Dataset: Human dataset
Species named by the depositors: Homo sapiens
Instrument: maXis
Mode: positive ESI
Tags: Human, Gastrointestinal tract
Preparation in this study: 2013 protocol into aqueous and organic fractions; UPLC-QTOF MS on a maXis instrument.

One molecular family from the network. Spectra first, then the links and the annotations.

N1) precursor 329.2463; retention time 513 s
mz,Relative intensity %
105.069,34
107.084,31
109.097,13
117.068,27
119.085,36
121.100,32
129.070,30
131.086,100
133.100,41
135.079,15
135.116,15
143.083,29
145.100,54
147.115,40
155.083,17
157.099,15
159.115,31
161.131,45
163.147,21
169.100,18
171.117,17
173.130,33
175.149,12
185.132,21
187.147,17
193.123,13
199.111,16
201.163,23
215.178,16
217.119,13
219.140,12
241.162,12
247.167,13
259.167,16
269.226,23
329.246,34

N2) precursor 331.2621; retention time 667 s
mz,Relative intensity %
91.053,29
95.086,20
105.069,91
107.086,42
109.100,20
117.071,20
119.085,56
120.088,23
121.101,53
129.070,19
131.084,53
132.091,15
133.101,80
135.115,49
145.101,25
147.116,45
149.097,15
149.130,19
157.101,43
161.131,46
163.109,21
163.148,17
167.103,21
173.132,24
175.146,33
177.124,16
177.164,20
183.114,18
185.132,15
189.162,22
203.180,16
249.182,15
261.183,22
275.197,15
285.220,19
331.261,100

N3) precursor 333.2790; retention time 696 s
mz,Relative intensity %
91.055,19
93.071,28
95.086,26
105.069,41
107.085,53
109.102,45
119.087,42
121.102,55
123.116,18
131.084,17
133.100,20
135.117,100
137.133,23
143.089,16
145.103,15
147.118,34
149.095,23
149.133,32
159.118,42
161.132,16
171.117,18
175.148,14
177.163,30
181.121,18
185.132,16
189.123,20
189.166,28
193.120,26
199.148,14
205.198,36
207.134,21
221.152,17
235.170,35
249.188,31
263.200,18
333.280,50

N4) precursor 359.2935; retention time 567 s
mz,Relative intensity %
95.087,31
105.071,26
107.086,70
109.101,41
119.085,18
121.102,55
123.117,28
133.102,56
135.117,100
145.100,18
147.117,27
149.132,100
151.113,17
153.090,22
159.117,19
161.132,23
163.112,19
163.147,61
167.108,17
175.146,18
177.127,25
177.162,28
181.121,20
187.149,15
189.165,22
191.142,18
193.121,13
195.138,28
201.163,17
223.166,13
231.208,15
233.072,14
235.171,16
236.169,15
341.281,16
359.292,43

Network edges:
N2 - N1: 2.016 (+H2)
N3 - N2: 2.017 (+H2)
N4 - N3: 26.014 (+C2H2)

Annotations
N1: Peaks explained: 145.100 C11H13+, 131.086 C10H11+. [M+H]+ of C22H32O2. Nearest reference: FA 22:6; the fit is partial. Compound class: fatty acid.
N2: Composition C22H35O2+; not identified further.
N3: Fragment formulas: 135.117 C10H15+, 121.102 C9H13+, 107.085 C8H11+. Composition C22H37O2+; not identified further. (p = 1.00)
N4: Composition C24H39O2+; not identified further. Class: Steroids and steroid derivatives.
